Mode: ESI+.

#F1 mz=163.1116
picco 107.0494: 100 = C7H7O+ (loss of C4H8), picco 108.0528: 3, picco 135.0804: 47 = C9H11O+ (loss of C2H4), picco 163.1115: 26 = precursor
Annotation: Ion formula C11H15O+; adduct and structure open. Estimated probability 1.00. Eluted at 122 s.
Structure candidates for C11H16O2 [M+H-H2O]+, most likely first: 0.13 1-(4-ethoxyphenyl)propan-1-ol, CCOc1ccc(C(O)CC)cc1; 0.87 other

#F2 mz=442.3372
picco 55.0550: 11 = C4H7+, picco 57.0707: 31 = C4H9+, picco 59.0499: 100 = C3H7O+, picco 69.0705: 4 = C5H9+, picco 73.0654: 6 = C4H9O+, picco 83.0861: 11 = C6H11+, picco 87.0446: 7 = C4H7O2+, picco 87.0810: 17 = C5H11O+, picco 89.0602: 96 = C4H9O2+, picco 101.0596: 6 = C5H9O2+, picco 101.0965: 38 = C6H13O+, picco 103.0757: 29 = C5H11O2+, picco 115.1119: 16 = C7H15O+, picco 117.0912: 4 = C6H13O2+, picco 131.1065: 12 = C7H15O2+, picco 133.0862: 16 = C6H13O3+, picco 145.1222: 32 = C8H17O2+, picco 147.1014: 11 = C7H15O3+, picco 159.1378: 47 = C9H19O2+, picco 177.1117: 4, picco 189.1487: 9 = C10H21O3+, picco 191.1271: 6, picco 203.1642: 21 = C11H23O3+, picco 217.1795: 5, picco 249.1693: 4, picco 425.3108: 60, picco 426.3134: 5, picco 442.3371: 27 = precursor
Annotation: Ion C21H48NO8+, likely [M+NH4]+ of C21H44O8; structure open. Class: Organooxygen compounds. Estimated probability 0.95. Eluted at 122 s.
Structure candidates for C21H44O8 [M+NH4]+, most likely first: 0.07 CCCCOCCOCCOCCOCCOCCOCCOCCOCCC (in silico); 0.05 CCCCOCCOCCOCCOCCOCCOCCOCCOC(C)C; 0.88 other

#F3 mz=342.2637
picco 60.0816: 10 = C3H10N+, picco 85.0290: 100 = C4H5O2+, picco 99.0445: 56 = C5H7O2+, picco 163.1483: 3, picco 283.1903: 6, picco 326.1625: 11, picco 342.2636: 73 = precursor
Annotation: acylcarnitine; CAR 12:1; C19H35NO4; [M+H]+. The chain is known only by its carbons and double bonds. Eluted at 122 s.

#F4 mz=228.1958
picco 55.0550: 12 = C4H7+, picco 67.0550: 34 = C5H7+, picco 69.0706: 24 = C5H9+, picco 71.0498: 7 = C4H7O+, picco 79.0548: 6 = C6H7+, picco 81.0705: 47 = C6H9+, picco 83.0861: 42 = C6H11+, picco 84.9602: 6, picco 85.0654: 6 = C5H9O+, picco 93.0702: 10 = C7H9+, picco 95.0860: 100 = C7H11+, picco 97.0653: 9 = C6H9O+, picco 97.1017: 28 = C7H13+, picco 105.0700: 8 = C8H9+, picco 107.0859: 6 = C8H11+, picco 109.1015: 63 = C8H13+, picco 111.0807: 9 = C7H11O+, picco 119.0858: 15 = C9H11+, picco 121.1012: 6 = C9H13+, picco 123.0806: 3, picco 123.1173: 10 = C9H15+, picco 133.1013: 15 = C10H13+ (loss of C3H13NO2), picco 135.1169: 6 = C10H15+ (loss of C3H11NO2), picco 137.0962: 9, picco 147.1171: 11 = C11H15+ (loss of C2H11NO2), picco 151.1482: 8 = C11H19+ (loss of C2H7NO2), picco 175.1480: 55 = C13H19+ (loss of 2 H2O + NH3), picco 186.0579: 3, picco 193.1587: 30 = C13H21O+ (loss of H2O + NH3), picco 210.1851: 5 = C13H24NO+ (loss of H2O), picco 211.1687: 11, picco 228.1962: 14 = precursor
Annotation: Ion formula C13H26NO2+; adduct and structure open. Estimated probability 1.00. Eluted at 123 s.

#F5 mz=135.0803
picco 91.0547: 13 = C7H7+ (loss of C2H4O), picco 105.0703: 10 = C8H9+ (loss of CH2O), picco 107.0859: 100 = C8H11+ (loss of CO), picco 108.0892: 5, picco 109.0651: 5 = C7H9O+ (loss of C2H2), picco 119.0607: 4, picco 135.0806: 11 = precursor
Annotation: Ion formula C9H11O+; adduct and structure open. Class: Benzene and substituted derivatives. Estimated probability 1.00. May be an in-source fragment of F1. Eluted at 125 s.

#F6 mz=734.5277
picco 55.0551: 5 = C4H7+, picco 57.0707: 14 = C4H9+, picco 59.0500: 79 = C3H7O+, picco 69.0707: 3, picco 73.0291: 10 = C3H5O2+, picco 73.0654: 6 = C4H9O+, picco 83.0862: 6 = C6H11+, picco 85.0654: 4, picco 87.0446: 16 = C4H7O2+, picco 87.0810: 10 = C5H11O+, picco 89.0602: 100 = C4H9O2+, picco 90.0635: 4, picco 101.0601: 9 = C5H9O2+, picco 101.0965: 17 = C6H13O+, picco 103.0758: 25 = C5H11O2+, picco 115.1120: 6 = C7H15O+, picco 117.0913: 6 = C6H13O2+, picco 129.0911: 4 = C7H13O2+, picco 131.1069: 7 = C7H15O2+, picco 133.0860: 30 = C6H13O3+, picco 145.1223: 16 = C8H17O2+, picco 147.1016: 11 = C7H15O3+, picco 159.1379: 18 = C9H19O2+, picco 173.1538: 4, picco 177.1120: 8 = C8H17O4+, picco 189.1485: 5 = C10H21O3+, picco 191.1279: 7 = C9H19O4+, picco 203.1639: 7, picco 235.1537: 3, picco 734.5248: 30 = precursor
Annotation: Ion C35H76NO14+, likely [M+NH4]+ of C35H72O14; structure open. Class: Organooxygen compounds. Estimated probability 0.90. Eluted at 125 s.

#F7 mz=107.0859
picco 65.0394: 11 = C5H5+ (loss of C3H6), picco 79.0549: 17 = C6H7+ (loss of C2H4), picco 91.0548: 77 = C7H7+ (loss of CH4), picco 92.0580: 2, picco 105.0703: 34, picco 107.0859: 100 = precursor
Annotation: Ion formula C8H11+; adduct and structure open. Estimated probability 1.00. Eluted at 127 s.
Structure candidates for C8H12O [M+H-H2O]+, most likely first: 0.07 2,5-dimethylcyclohexa-2,4-dien-1-ol, CC1=CC=C(C)C(O)C1; 0.06 1,5-dimethylcyclohexa-2,4-dien-1-ol, CC1=CC=CC(C)(O)C1; 0.05 1,4-dimethylcyclohexa-2,4-dien-1-ol, CC1=CCC(C)(O)C=C1; 0.82 other

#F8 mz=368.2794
picco 60.0816: 12 = C3H10N+, picco 69.0706: 4, picco 81.0706: 5 = C6H9+, picco 85.0290: 100 = C4H5O2+, picco 95.0860: 4, picco 109.1015: 4 = C8H13+, picco 144.1020: 4, picco 189.1634: 4, picco 368.2794: 68 = precursor
Annotation: Ion formula C21H38NO4+; adduct and structure open. Class: Fatty Acyls. Estimated probability 1.00. Eluted at 128 s.

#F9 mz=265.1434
picco 69.0342: 9 = C4H5O+, picco 92.0204: 4, picco 115.0755: 4 = C6H11O2+, picco 121.0285: 14 = C7H5O2+, picco 143.0704: 4 = C7H11O3+, picco 149.0596: 100 = C9H9O2+, picco 150.0629: 4, picco 205.1222: 71 = C13H17O2+ (loss of C2H4O2), picco 233.1170: 94, picco 234.1201: 6, picco 247.1331: 4
Annotation: Ion C15H21O4+, likely [M+H]+ of C15H20O4; structure open. Class: Organooxygen compounds. Estimated probability 0.99. Eluted at 131 s.
Structure candidates for C15H20O4 [M+H]+, most likely first: 0.44 methyl 6-(4-ethoxyphenyl)-6-oxohexanoate, CCOc1ccc(C(=O)CCCCC(=O)OC)cc1; 0.56 other

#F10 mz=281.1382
picco 57.0344: 10 = C3H5O+, picco 61.0292: 9 = C2H5O2+, picco 69.0342: 42 = C4H5O+, picco 83.0498: 10 = C5H7O+, picco 85.0290: 14 = C4H5O2+, picco 91.0396: 7 = C3H7O3+, picco 91.0546: 3, picco 92.0229: 3, picco 99.0443: 4, picco 107.0859: 57 = C8H11+, picco 111.0445: 10 = C6H7O2+, picco 119.0857: 8 = C9H11+, picco 129.0546: 11 = C6H9O3+, picco 133.0649: 13 = C9H9O+, picco 135.0805: 100 = C9H11O+, picco 147.0650: 10 = C6H11O4+, picco 149.0593: 3
Annotation: Ion formula C15H21O5+; adduct and structure open. Estimated probability 1.00. Eluted at 133 s.
Structure candidates for C15H22O6 [M+H-H2O]+, most likely first: 0.27 Cc1ccc(C2OC(CO)C(O)C(C(O)CO)O2)cc1C; 0.09 Cc1ccc(C2OCC(O)C(C(O)C(O)CO)O2)cc1C; 0.07 Cc1ccc(C2OCC(O)C(C(O)C(O)CO)O2)c(C)c1; 0.57 other

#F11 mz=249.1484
picco 85.0654: 100 = C5H9O+, picco 107.0496: 6 = C7H7O+, picco 135.0805: 20 = C9H11O+, picco 149.0597: 18 = C9H9O2+, picco 165.0911: 5 = C10H13O2+ (loss of C5H8O), picco 175.1117: 13 = C12H15O+ (loss of C3H6O2), picco 249.1487: 5 = precursor
Annotation: Ion formula C15H21O3+; adduct and structure open. Estimated probability 1.00. Eluted at 134 s.

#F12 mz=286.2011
picco 57.0706: 4, picco 73.0654: 4, picco 95.0859: 3, picco 107.0858: 3, picco 109.1015: 12 = C8H13+, picco 135.0804: 9 = C9H11O+, picco 137.0961: 7 = C9H13O+, picco 139.0753: 9 = C8H11O2+, picco 149.1325: 9 = C11H17+, picco 151.1480: 8 = C11H19+, picco 167.1430: 6 = C11H19O+, picco 175.1481: 3, picco 191.1428: 5 = C13H19O+ (loss of C2H9NO3), picco 193.1589: 8 = C13H21O+ (loss of C2H7NO3), picco 195.1379: 100 = C12H19O2+ (loss of C3H9NO2), picco 196.1412: 4, picco 237.1483: 6, picco 269.1745: 96, picco 270.1774: 6
Annotation: Ion C15H28NO4+, likely [M+NH4]+ of C15H24O4; structure open. Estimated probability 0.99. Eluted at 135 s.

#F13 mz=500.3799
picco 57.0707: 16 = C4H9+, picco 59.0500: 100 = C3H7O+, picco 73.0289: 4, picco 87.0447: 6 = C4H7O2+, picco 87.0809: 5 = C5H11O+, picco 89.0602: 36 = C4H9O2+, picco 101.0600: 5 = C5H9O2+, picco 101.0968: 7 = C6H13O+, picco 103.0758: 16 = C5H11O2+, picco 115.1119: 18 = C7H15O+, picco 117.0912: 4 = C6H13O2+, picco 131.1066: 3, picco 133.0862: 13 = C6H13O3+, picco 147.1014: 7 = C7H15O3+, picco 159.1377: 12 = C9H19O2+, picco 173.1535: 11 = C10H21O2+, picco 191.1278: 3, picco 483.3534: 10 = C24H51O9+ (loss of NH3), picco 500.3804: 15 = precursor
Annotation: Ion C24H54NO9+, likely [M+NH4]+ of C24H50O9; structure open. Class: Organooxygen compounds. Estimated probability 0.94. Eluted at 135 s.

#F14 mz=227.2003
picco 55.0550: 8 = C4H7+, picco 57.0707: 6 = C4H9+, picco 67.0551: 16 = C5H7+, picco 69.0706: 62 = C5H9+, picco 71.0862: 3, picco 81.0705: 26 = C6H9+, picco 83.0861: 38 = C6H11+, picco 84.9603: 19, picco 85.0652: 14 = C5H9O+, picco 85.1017: 4, picco 90.9771: 4, picco 93.0702: 13 = C7H9+, picco 95.0860: 100 = C7H11+, picco 97.1014: 15 = C7H13+, picco 99.0810: 11 = C6H11O+, picco 107.0859: 29 = C8H11+, picco 109.1015: 88 = C8H13+, picco 111.0808: 3, picco 111.1172: 9 = C8H15+, picco 113.0964: 10 = C7H13O+, picco 121.1013: 40 = C9H13+, picco 123.1170: 34 = C9H15+, picco 125.0962: 8 = C8H13O+, picco 125.9865: 3, picco 127.1120: 7 = C8H15O+, picco 135.1169: 41, picco 139.1116: 8 = C9H15O+ (loss of C5H12O), picco 149.1325: 47 = C11H17+ (loss of C3H10O2), picco 151.1480: 77 = C11H19+ (loss of C3H8O2), picco 175.1477: 11, picco 186.0583: 16, picco 191.1794: 54 = C14H23+ (loss of 2 H2O), picco 210.1854: 11, picco 227.2009: 10 = precursor
Annotation: Ion C14H27O2+, likely [M+H]+ of C14H26O2; structure open. Estimated probability 0.95. Eluted at 135 s.

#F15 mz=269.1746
picco 57.0706: 6 = C4H9+, picco 73.0655: 6 = C4H9O+, picco 83.0861: 4, picco 95.0859: 6 = C7H11+, picco 107.0859: 5 = C8H11+, picco 109.1014: 18 = C8H13+, picco 111.0807: 4 = C7H11O+, picco 125.0961: 4 = C8H13O+, picco 135.0804: 11 = C9H11O+, picco 137.0960: 9 = C9H13O+, picco 139.0752: 12 = C8H11O2+, picco 149.1324: 14 = C11H17+, picco 151.1479: 12 = C11H19+, picco 167.1430: 9 = C11H19O+, picco 175.1478: 4, picco 191.1432: 7 = C13H19O+ (loss of C2H6O3), picco 193.1587: 9 = C13H21O+ (loss of C2H4O3), picco 195.1378: 100 = C12H19O2+ (loss of C3H6O2), picco 196.1414: 4, picco 237.1481: 5, picco 269.1743: 20 = precursor
Annotation: Ion C15H25O4+, likely [M+H]+ of C15H24O4; structure open. Estimated probability 0.91. Eluted at 136 s.

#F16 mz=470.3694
picco 55.0551: 18 = C4H7+, picco 57.0707: 44 = C4H9+, picco 59.0500: 98 = C3H7O+, picco 69.0705: 8 = C5H9+, picco 83.0861: 17 = C6H11+, picco 87.0445: 6 = C4H7O2+, picco 87.0810: 25 = C5H11O+, picco 89.0602: 100 = C4H9O2+, picco 92.0196: 9, picco 101.0601: 7 = C5H9O2+, picco 101.0965: 61 = C6H13O+, picco 103.0757: 38 = C5H11O2+, picco 115.1120: 7 = C7H15O+, picco 117.0913: 6 = C6H13O2+, picco 131.1068: 19 = C7H15O2+, picco 145.1223: 42 = C8H17O2+, picco 147.1013: 6 = C7H15O3+, picco 159.1378: 63 = C9H19O2+, picco 161.1169: 6 = C8H17O3+, picco 203.1641: 48 = C11H23O3+, picco 217.1797: 14 = C12H25O3+, picco 221.1745: 6, picco 261.2038: 8, picco 410.2206: 40, picco 411.2220: 6, picco 453.3420: 62, picco 454.3447: 5, picco 470.3717: 23 = precursor
Annotation: Ion C23H52NO8+, likely [M+NH4]+ of C23H48O8; structure open. Class: Organooxygen compounds. Estimated probability 0.94. Eluted at 137 s.
Structure candidates for C23H48O8 [M+NH4]+, most likely first: 0.08 CCCCOCCCOCCOCCOCCOCCOCCOCCOCCCC (in silico); 0.04 CCCCCOCCOCCOCCOCCOCCOCCOCCOCCCC; 0.88 other

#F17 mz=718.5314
picco 55.0551: 9 = C4H7+, picco 57.0707: 22 = C4H9+, picco 59.0500: 62 = C3H7O+, picco 69.0707: 4 = C5H9+, picco 73.0291: 5 = C3H5O2+, picco 73.0655: 6 = C4H9O+, picco 83.0861: 10 = C6H11+, picco 85.0654: 4 = C5H9O+, picco 87.0446: 12 = C4H7O2+, picco 87.0810: 15 = C5H11O+, picco 89.0602: 100 = C4H9O2+, picco 101.0602: 8 = C5H9O2+, picco 101.0965: 42 = C6H13O+, picco 103.0758: 24 = C5H11O2+, picco 115.1120: 5 = C7H15O+, picco 117.0912: 5 = C6H13O2+, picco 131.1068: 14 = C7H15O2+, picco 133.0858: 11 = C6H13O3+, picco 145.1222: 34 = C8H17O2+, picco 147.1016: 9 = C7H15O3+, picco 159.1379: 30 = C9H19O2+, picco 161.1172: 4, picco 175.1332: 4, picco 189.1485: 11 = C10H21O3+, picco 191.1279: 5 = C9H19O4+, picco 203.1641: 26 = C11H23O3+, picco 205.1432: 4, picco 701.5040: 5, picco 718.5300: 34 = precursor
Annotation: Ion C35H76NO13+, likely [M+NH4]+ of C35H72O13; structure open. Class: Organooxygen compounds. Estimated probability 0.95. Eluted at 139 s.

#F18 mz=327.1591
picco 98.9847: 3, picco 121.0286: 11 = C7H5O2+, picco 131.0490: 4, picco 149.0597: 28 = C9H9O2+, picco 177.0546: 24 = C10H9O3+, picco 177.0906: 7, picco 205.0859: 100 = C12H13O3+, picco 206.0895: 3, picco 327.1591: 9 = precursor
Annotation: Ion C20H23O4+, likely [M+H]+ of C20H22O4; structure open. Estimated probability 0.96. Eluted at 141 s.
Structure candidates for C20H22O4 [M+H]+, most likely first: 0.21 CCOc1ccc(C(=O)CCC(=O)c2ccc(OCC)cc2)cc1 (in silico); 0.79 other

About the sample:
Organism: Homo sapiens
Acquired on: Q-Exactive MS
Study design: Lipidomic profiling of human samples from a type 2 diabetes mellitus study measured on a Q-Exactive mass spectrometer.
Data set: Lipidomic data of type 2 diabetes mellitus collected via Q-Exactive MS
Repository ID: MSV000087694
